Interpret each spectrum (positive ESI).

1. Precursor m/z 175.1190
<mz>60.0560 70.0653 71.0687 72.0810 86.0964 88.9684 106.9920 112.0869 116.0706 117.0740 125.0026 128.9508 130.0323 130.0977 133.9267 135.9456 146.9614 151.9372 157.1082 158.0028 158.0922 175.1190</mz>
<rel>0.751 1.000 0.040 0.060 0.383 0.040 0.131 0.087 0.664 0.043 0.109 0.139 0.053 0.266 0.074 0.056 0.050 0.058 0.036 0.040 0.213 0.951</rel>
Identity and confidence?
Formula C6H14N4O2, ion [M+H]+. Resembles Arginine (N=C(N)NCCCC(N)C(=O)O) but not peak for peak; possibly an isomer. Belongs to Organic acids and derivatives / Carboxylic acids and derivatives. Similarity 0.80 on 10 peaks. It comes off at 0.4 min.
Peaks: m/z 70.0653 C4H8N+ | m/z 72.0810 C4H10N+ | m/z 112.0869 C5H10N3+ | m/z 116.0706 C5H10NO2+ | m/z 130.0977 C5H12N3O+ | m/z 157.1082 C6H13N4O+ | m/z 158.0922 C6H12N3O2+ | m/z 175.1190 C6H15N4O2+ (precursor)

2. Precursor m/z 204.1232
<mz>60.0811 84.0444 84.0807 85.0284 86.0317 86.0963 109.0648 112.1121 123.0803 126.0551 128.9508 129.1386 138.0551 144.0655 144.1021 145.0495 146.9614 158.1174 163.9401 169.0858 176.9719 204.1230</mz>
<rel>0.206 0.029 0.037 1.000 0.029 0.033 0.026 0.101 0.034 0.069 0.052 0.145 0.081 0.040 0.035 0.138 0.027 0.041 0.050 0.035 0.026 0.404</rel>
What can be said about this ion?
The ion is C9H18NO4+. Estimated probability 1.00. It comes off at 0.5 min.
Peaks: m/z 60.0811 C3H10N+ | m/z 85.0284 C4H5O2+ | m/z 112.1121 C7H14N+ | m/z 126.0551 C6H8NO2+ | m/z 138.0551 C7H8NO2+ | m/z 145.0495 C6H9O4+ | m/z 158.1174 C8H16NO2+ | m/z 204.1230 C9H18NO4+ (precursor)

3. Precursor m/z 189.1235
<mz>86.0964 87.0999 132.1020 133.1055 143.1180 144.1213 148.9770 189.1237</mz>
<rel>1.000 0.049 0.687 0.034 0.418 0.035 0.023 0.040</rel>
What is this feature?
Likely formula C8H16N2O3 ([M+H]+, ion C8H17N2O3+). Likely class: Carboxylic acids and derivatives. Estimated probability 0.97. It comes off at 0.6 min.
Peaks: m/z 86.0964 C5H12N+ | m/z 132.1020 C6H14NO2+ | m/z 143.1180 C7H15N2O+ | m/z 189.1237 C8H17N2O3+ (precursor)
Structure candidates for C8H16N2O3 [M+H]+, most likely first: Gly-Ile, CCC(C)C(NC(=O)CN)C(=O)O (0.15) | Gly-Leu, CC(C)CC(NC(=O)CN)C(=O)O (0.12) | something else (0.73)

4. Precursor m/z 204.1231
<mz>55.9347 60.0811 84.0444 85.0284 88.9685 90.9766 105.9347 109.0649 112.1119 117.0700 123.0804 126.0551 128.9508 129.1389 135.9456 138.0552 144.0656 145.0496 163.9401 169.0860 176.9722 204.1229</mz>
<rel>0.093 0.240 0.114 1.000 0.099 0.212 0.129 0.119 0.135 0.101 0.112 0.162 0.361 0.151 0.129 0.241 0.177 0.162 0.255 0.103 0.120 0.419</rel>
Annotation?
The ion is C9H18NO4+. Estimated probability 1.00. It comes off at 0.7 min.
Peaks: m/z 60.0811 C3H10N+ | m/z 84.0444 C4H6NO+ | m/z 85.0284 C4H5O2+ | m/z 109.0649 C7H9O+ | m/z 112.1119 C7H14N+ | m/z 123.0804 C8H11O+ | m/z 126.0551 C6H8NO2+ | m/z 138.0552 C7H8NO2+ | m/z 144.0656 C6H10NO3+ | m/z 145.0496 C6H9O4+ | m/z 169.0860 C9H13O3+ | m/z 204.1229 C9H18NO4+ (precursor)
Structure candidates for C9H18NO4 [M]+, most likely first: Acetylcarnitine, CC(=O)OC(CC(=O)O)C[N+](C)(C)C (0.36) | something else (0.64)

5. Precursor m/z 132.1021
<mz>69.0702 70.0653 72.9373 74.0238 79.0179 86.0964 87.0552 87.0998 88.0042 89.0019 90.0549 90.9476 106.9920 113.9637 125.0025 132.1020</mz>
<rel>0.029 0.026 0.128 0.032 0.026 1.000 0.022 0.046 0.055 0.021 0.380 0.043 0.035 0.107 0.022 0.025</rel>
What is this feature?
Likely formula C6H13NO2 ([M+H]+, ion C6H14NO2+). Likely class: Carboxylic acids and derivatives. Estimated probability 0.94. It comes off at 0.7 min.
Peaks: m/z 86.0964 C5H12N+ | m/z 90.0549 C3H8NO2+ | m/z 132.1020 C6H14NO2+ (precursor)
Structure candidates for C6H13NO2 [M+H]+, most likely first: Leucine, CC(C)CC(N)C(=O)O (0.40) | Isoleucine, CCC(C)C(N)C(=O)O (0.06) | something else (0.54)

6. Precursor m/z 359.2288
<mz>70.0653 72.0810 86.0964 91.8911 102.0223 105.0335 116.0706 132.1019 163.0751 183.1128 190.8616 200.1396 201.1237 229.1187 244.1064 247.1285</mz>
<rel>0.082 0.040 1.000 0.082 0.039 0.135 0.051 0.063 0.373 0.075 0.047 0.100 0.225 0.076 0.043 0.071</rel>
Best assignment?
Likely formula C16H30N4O5 ([M+H]+, ion C16H31N4O5+). Estimated probability 0.95. It comes off at 2.6 min.
Peaks: m/z 70.0653 C4H8N+ | m/z 72.0810 C4H10N+ | m/z 86.0964 C5H12N+ | m/z 105.0335 C7H5O+ | m/z 116.0706 C5H10NO2+ | m/z 132.1019 C6H14NO2+ | m/z 163.0751 C10H11O2+ | m/z 183.1128 C9H15N2O2+ | m/z 200.1396 C9H18N3O2+ | m/z 201.1237 C9H17N2O3+ | m/z 229.1187 C10H17N2O4+ | m/z 247.1285 C10H19N2O5+

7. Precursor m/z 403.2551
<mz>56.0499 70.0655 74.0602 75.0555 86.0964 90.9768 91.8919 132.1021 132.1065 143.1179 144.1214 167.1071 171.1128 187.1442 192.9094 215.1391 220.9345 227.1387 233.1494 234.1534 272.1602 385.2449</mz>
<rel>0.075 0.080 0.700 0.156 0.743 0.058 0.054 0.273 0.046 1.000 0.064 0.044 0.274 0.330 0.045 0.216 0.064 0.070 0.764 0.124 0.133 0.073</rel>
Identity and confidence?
Likely formula C18H34N4O6 ([M+H]+, ion C18H35N4O6+). Estimated probability 0.98. It comes off at 2.7 min.
Peaks: m/z 56.0499 C3H6N+ | m/z 70.0655 C4H8N+ | m/z 74.0602 C3H8NO+ | m/z 75.0555 C2H7N2O+ | m/z 86.0964 C5H12N+ | m/z 132.1021 C6H14NO2+ | m/z 143.1179 C7H15N2O+ | m/z 167.1071 C10H15O2+ | m/z 171.1128 C8H15N2O2+ | m/z 187.1442 C9H19N2O2+ | m/z 215.1391 C10H19N2O3+ | m/z 227.1387 C11H19N2O3+ | m/z 233.1494 C10H21N2O4+ | m/z 272.1602 C12H22N3O4+ | m/z 385.2449 C18H33N4O5+

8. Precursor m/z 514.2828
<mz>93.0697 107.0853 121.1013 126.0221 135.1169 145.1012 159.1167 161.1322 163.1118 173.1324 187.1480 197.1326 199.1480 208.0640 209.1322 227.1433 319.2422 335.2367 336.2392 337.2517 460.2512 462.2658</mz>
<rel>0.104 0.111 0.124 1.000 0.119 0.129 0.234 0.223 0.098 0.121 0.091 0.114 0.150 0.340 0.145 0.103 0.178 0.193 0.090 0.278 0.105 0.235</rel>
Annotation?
Best ion formula, uncertain: C26H44NO7S+. Likely class: Steroids and steroid derivatives. Estimated probability 0.83. It comes off at 3.6 min.
Peaks: m/z 93.0697 C7H9+ | m/z 107.0853 C8H11+ | m/z 121.1013 C9H13+ | m/z 126.0221 C2H8NO3S+ | m/z 135.1169 C10H15+ | m/z 145.1012 C11H13+ | m/z 159.1167 C12H15+ | m/z 161.1322 C12H17+ | m/z 163.1118 C11H15O+ | m/z 173.1324 C13H17+ | m/z 187.1480 C14H19+ | m/z 197.1326 C15H17+ | m/z 199.1480 C15H19+ | m/z 208.0640 C7H14NO4S+ | m/z 209.1322 C16H17+ | m/z 227.1433 C16H19O+ | m/z 319.2422 C24H31+ | m/z 335.2367 C24H31O+ | m/z 337.2517 C24H33O+ | m/z 460.2512 C26H38NO4S+

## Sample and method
Organism: Mus sp.
Mass spectrometer: Q Exactive
Sample: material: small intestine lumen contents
Study: Mice GI lumen contents
Repository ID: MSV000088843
